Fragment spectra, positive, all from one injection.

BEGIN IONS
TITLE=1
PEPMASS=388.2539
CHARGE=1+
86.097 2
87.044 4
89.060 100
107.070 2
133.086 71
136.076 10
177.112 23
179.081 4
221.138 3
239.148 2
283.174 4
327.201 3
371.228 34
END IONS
[M+NH4]+ of C16H34O9: Octaethylene glycol, OCCOCCOCCOCCOCCOCCOCCOCCO. (p = 0.91). Eluted at 115 s.
Peak assignments: 87.044 C4H7O2+ | 89.060 C4H9O2+ (*CCOCCO) | 133.086 C6H13O3+ (*CCOCCOCCO) | 177.112 C8H17O4+ (*CCOCCOCCOCCO) | 283.174 C12H27O7+ (*OCCOCCOCCOCCOCCOCCO) | 371.228 C16H35O9+ (NH3 lost)
Ranked candidates for C16H34O9 [M+NH4]+: Octaethylene glycol, OCCOCCOCCOCCOCCOCCOCCOCCO: 91% | not listed: 9%

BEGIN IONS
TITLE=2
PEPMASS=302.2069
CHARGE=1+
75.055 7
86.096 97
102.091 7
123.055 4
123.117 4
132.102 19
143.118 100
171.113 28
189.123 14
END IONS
Ion C14H28N3O4+, likely [M+H]+ of C14H27N3O4; structure open. (p = 0.99). Eluted at 124 s.
Peak assignments: 75.055 C2H7N2O+ | 86.096 C5H12N+ | 102.091 C5H12NO+ | 123.055 C6H7N2O+ | 123.117 C9H15+ | 132.102 C6H14NO2+ | 143.118 C7H15N2O+ | 171.113 C8H15N2O2+ | 189.123 C8H17N2O3+
Ranked candidates for C14H27N3O4 [M+H]+: Gly-Ile-Ile, CCC(C)C(NC(=O)C(NC(=O)CN)C(C)CC)C(=O)O: 17% | Gly-Leu-Ile, CCC(C)C(NC(=O)C(CC(C)C)NC(=O)CN)C(=O)O: 5% | Gly-Ile-Leu, CCC(C)C(NC(=O)CN)C(=O)NC(CC(C)C)C(=O)O: 4% | not listed: 74%

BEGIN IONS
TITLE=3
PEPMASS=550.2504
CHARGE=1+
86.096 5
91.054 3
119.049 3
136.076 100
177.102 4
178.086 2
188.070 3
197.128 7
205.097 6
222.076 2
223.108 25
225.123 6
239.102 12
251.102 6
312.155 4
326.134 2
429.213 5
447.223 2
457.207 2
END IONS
Ion C25H36N5O9+, likely [M+H]+ of C25H35N5O9; structure open. (p = 0.99). Eluted at 125 s.
Peak assignments: 86.096 C5H12N+ | 136.076 C8H10NO+ | 197.128 C10H17N2O2+ | 205.097 C11H13N2O2+ | 223.108 C11H15N2O3+ | 225.123 C11H17N2O3+ | 239.102 C11H15N2O4+ | 251.102 C12H15N2O4+ | 312.155 C14H22N3O5+
Ranked candidates for C25H35N5O9 [M+H]+: CC(C)CC(NC(=O)C1CCC(=O)N1)C(=O)NC(CO)C(=O)NC(Cc1ccc(O)cc1)C(=O)NCC(=O)O (in silico): 12% | CCC(C)C(NC(=O)C1CCC(=O)N1)C(=O)NC(CO)C(=O)NC(Cc1ccc(O)cc1)C(=O)NCC(=O)O (in silico): 4% | not listed: 84%

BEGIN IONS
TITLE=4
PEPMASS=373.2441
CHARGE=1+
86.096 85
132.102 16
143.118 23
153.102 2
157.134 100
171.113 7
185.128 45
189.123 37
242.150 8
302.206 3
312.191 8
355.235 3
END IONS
Ion C17H33N4O5+, likely [M+H]+ of C17H32N4O5; structure open. (p = 0.99). Eluted at 132 s.
Peak assignments: 86.096 C5H12N+ | 132.102 C6H14NO2+ | 143.118 C7H15N2O+ | 157.134 C8H17N2O+ | 171.113 C8H15N2O2+ | 185.128 C9H17N2O2+ | 189.123 C8H17N2O3+ | 242.150 C11H20N3O3+ | 312.191 C15H26N3O4+ (C2H7NO lost)

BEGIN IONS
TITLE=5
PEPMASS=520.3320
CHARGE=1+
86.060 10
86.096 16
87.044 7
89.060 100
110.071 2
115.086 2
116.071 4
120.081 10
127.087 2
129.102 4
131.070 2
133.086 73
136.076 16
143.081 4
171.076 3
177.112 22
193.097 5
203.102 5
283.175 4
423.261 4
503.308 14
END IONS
Ion formula C22H50NO12+; adduct and structure open. Class: Organooxygen compounds. (p = 0.96). Eluted at 133 s.
Peak assignments: 87.044 C4H7O2+ | 89.060 C4H9O2+ | 133.086 C6H13O3+ | 177.112 C8H17O4+ | 503.308 C22H47O12+ (NH3 lost)

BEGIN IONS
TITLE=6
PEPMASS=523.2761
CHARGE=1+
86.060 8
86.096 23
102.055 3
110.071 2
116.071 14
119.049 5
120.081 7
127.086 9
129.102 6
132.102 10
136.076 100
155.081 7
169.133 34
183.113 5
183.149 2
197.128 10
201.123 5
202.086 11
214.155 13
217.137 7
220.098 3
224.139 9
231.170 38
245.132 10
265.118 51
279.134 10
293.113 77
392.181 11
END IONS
Ion C25H39N4O8+, likely [M+H]+ of C25H38N4O8; structure open. (p = 0.97). Eluted at 134 s.
Peak assignments: 86.060 C4H8NO+ | 86.096 C5H12N+ | 116.071 C5H10NO2+ | 119.049 C8H7O+ | 120.081 C8H10N+ | 127.086 C6H11N2O+ | 129.102 C6H13N2O+ | 132.102 C6H14NO2+ | 136.076 C8H10NO+ | 155.081 C7H11N2O2+ | 169.133 C9H17N2O+ | 183.113 C9H15N2O2+ | 197.128 C10H17N2O2+ | 201.123 C9H17N2O3+ | 202.086 C12H12NO2+ | 214.155 C10H20N3O2+ | 224.139 C11H18N3O2+ | 231.170 C11H23N2O3+ | 245.132 C19H17+ | 265.118 C13H17N2O4+ | 279.134 C14H19N2O4+ | 293.113 C14H17N2O5+ | 392.181 C19H26N3O6+

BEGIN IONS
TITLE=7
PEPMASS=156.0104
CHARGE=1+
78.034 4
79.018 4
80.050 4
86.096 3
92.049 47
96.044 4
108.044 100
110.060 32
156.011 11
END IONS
[M+H-H2O]+ of C6H7NO3S: Sulfanilic acid, Nc1ccc(S(=O)(=O)O)cc1. (p = 0.96). Eluted at 135 s.
Peak assignments: 79.018 C5H3O+ (CH3NOS lost) | 92.049 C6H6N+ (*c1ccc(N)cc1) | 96.044 C5H6NO+ (COS lost) | 108.044 C6H6NO+ (OS lost) | 156.011 precursor
Ranked candidates for C6H7NO3S [M+H-H2O]+: Sulfanilic acid, Nc1ccc(S(=O)(=O)O)cc1: 96% | not listed: 4%

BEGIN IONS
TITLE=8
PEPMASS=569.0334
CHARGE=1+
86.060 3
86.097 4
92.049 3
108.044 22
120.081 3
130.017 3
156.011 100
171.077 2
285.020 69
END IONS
Ion formula C20H19Cl2N8O4S2+; adduct and structure open. (p = 1.00). Eluted at 135 s.
Peak assignments: 86.097 C5H12N+ | 108.044 C6H6NO+

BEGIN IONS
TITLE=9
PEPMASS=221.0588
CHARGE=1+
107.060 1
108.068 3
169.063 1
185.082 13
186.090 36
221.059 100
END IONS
Ion C10H10ClN4+, likely [M+H]+ of C10H9ClN4; structure open. (p = 0.98). Eluted at 136 s.
Peak assignments: 185.082 C10H9N4+ (HCl lost) | 186.090 C10H10N4+• | 221.059 precursor
Ranked candidates for C10H9ClN4 [M+H]+: 4-N-(6-chloropyridazin-3-yl)benzene-1,4-diamine, Nc1ccc(Nc2ccc(Cl)nn2)cc1: 23% | 4-N-(5-chloropyrimidin-2-yl)benzene-1,4-diamine, Nc1ccc(Nc2ncc(Cl)cn2)cc1: 4% | Nc1ccc(Nc2nccc(Cl)n2)cc1 (in silico): 3% | not listed: 70%

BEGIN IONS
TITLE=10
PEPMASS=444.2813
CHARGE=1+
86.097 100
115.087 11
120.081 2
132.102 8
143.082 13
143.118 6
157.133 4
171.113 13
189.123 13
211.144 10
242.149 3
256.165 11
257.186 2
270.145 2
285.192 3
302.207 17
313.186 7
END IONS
Ion C20H38N5O6+, likely [M+H]+ of C20H37N5O6; structure open. Class: Polypeptides. (p = 0.99). Eluted at 136 s.
Peak assignments: 86.097 C5H12N+ | 115.087 C5H11N2O+ | 132.102 C6H14NO2+ | 143.082 C6H11N2O2+ | 143.118 C7H15N2O+ | 171.113 C8H15N2O2+ | 189.123 C8H17N2O3+ | 211.144 C11H19N2O2+ | 256.165 C12H22N3O3+ | 302.207 C14H28N3O4+ | 313.186 C14H25N4O4+

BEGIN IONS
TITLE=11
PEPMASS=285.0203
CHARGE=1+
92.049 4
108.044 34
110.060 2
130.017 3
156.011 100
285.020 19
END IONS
Neutral formula C10H9ClN4O2S ([M+H]+); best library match Sulfachloropyridazine, SMILES Nc1ccc(S(=O)(=O)Nc2ccc(Cl)nn2)cc1. Regioisomers cannot be ruled out by MS2. Eluted at 140 s.
Peak assignments: 92.049 C6H6N+ (*c1ccc(N)cc1) | 108.044 C6H6NO+ | 110.060 C6H8NO+ | 130.017 C4H5ClN3+ (*Nc1ccc(Cl)nn1) | 156.011 C6H6NO2S+ (*S(=O)(=O)c1ccc(N)cc1) | 285.020 precursor

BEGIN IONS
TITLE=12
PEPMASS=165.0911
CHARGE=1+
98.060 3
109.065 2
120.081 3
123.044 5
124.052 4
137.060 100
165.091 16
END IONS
Ion formula C10H13O2+; adduct and structure open. (p = 1.00). Eluted at 152 s.
Peak assignments: 123.044 C7H7O2+ (C3H6 lost) | 137.060 C8H9O2+ (C2H4 lost) | 165.091 precursor

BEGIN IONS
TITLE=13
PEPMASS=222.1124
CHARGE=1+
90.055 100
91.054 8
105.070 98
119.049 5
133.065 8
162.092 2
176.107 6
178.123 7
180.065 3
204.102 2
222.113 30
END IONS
Ion C12H16NO3+, likely [M+H]+ of C12H15NO3; structure open. (p = 0.96). Eluted at 154 s.
Peak assignments: 90.055 C3H8NO2+ | 91.054 C7H7+ | 105.070 C8H9+ | 119.049 C8H7O+ | 133.065 C9H9O+ (C3H7NO2 lost) | 176.107 C11H14NO+ (CH2O2 lost) | 178.123 C11H16NO+ (CO2 lost) | 222.113 precursor

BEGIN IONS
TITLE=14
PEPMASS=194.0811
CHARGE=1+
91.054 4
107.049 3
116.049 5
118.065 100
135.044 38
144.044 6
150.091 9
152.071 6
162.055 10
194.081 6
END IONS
Ion C10H12NO3+, likely [M+H]+ of C10H11NO3; structure open. (p = 0.96). Eluted at 156 s.
Peak assignments: 91.054 C7H7+ | 116.049 C8H6N+ (C2H6O3 lost) | 118.065 C8H8N+ (C2H4O3 lost) | 135.044 C8H7O2+ (C2H5NO lost) | 144.044 C9H6NO+ (CH6O2 lost) | 150.091 C9H12NO+ (CO2 lost) | 152.071 C8H10NO2+ (C2H2O lost) | 162.055 C9H8NO2+ (CH4O lost) | 194.081 precursor

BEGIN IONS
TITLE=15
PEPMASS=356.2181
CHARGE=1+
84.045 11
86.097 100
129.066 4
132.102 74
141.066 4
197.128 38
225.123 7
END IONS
Ion formula C17H30N3O5+; adduct and structure open. (p = 1.00). Eluted at 157 s.
Peak assignments: 84.045 C4H6NO+ | 86.097 C5H12N+ | 129.066 C5H9N2O2+ | 132.102 C6H14NO2+ | 141.066 C6H9N2O2+ | 197.128 C10H17N2O2+ | 225.123 C11H17N2O3+

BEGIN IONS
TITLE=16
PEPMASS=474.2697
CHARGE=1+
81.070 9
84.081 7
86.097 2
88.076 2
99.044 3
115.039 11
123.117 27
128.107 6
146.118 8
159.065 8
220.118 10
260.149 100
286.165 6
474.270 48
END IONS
Ion C23H40NO9+, likely [M+H]+ of C23H39NO9; structure open. (p = 0.94). Eluted at 159 s.
Peak assignments: 81.070 C6H9+ | 84.081 C5H10N+ | 115.039 C5H7O3+ | 123.117 C9H15+ | 128.107 C7H14NO+ | 146.118 C7H16NO2+ | 159.065 C7H11O4+ | 220.118 C9H18NO5+ | 260.149 C12H22NO5+ | 286.165 C14H24NO5+ | 474.270 precursor
Ranked candidates for C23H39NO9 [M+H]+: COC(=O)CCC(=O)OCCOCCN1C(C)(C)CC(OC(=O)CCC(=O)OC)CC1(C)C (in silico): 22% | not listed: 78%

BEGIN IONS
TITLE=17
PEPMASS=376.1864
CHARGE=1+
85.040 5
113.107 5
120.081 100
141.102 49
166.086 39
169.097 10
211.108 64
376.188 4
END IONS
Ion C19H26N3O5+, likely [M+H]+ of C19H25N3O5; structure open. (p = 0.98). Eluted at 159 s.
Peak assignments: 85.040 C3H5N2O+ | 113.107 C6H13N2+ | 120.081 C8H10N+ | 141.102 C7H13N2O+ | 166.086 C9H12NO2+ | 169.097 C8H13N2O2+ | 211.108 C10H15N2O3+ | 376.188 precursor
Ranked candidates for C19H25N3O5 [M+H]+: CC(C)CC1NC(=O)C(CC(=O)NC(Cc2ccccc2)C(=O)O)NC1=O (in silico): 22% | not listed: 78%

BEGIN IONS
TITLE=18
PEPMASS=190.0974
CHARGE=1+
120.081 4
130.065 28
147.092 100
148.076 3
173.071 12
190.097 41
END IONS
Ion C10H12N3O+, likely [M+H]+ of C10H11N3O; structure open. (p = 0.96). Eluted at 160 s.
Peak assignments: 130.065 C9H8N+ (CH4N2O lost) | 147.092 C9H11N2+ (HNCO lost) | 173.071 C10H9N2O+ (NH3 lost) | 190.097 precursor

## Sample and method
Sample origin: Homo sapiens
Mass spectrometer: Q Exactive
This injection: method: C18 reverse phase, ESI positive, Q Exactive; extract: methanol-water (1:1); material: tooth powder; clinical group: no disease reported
Dataset: phase2 1000 teeth
Tags: Teeth, Stains
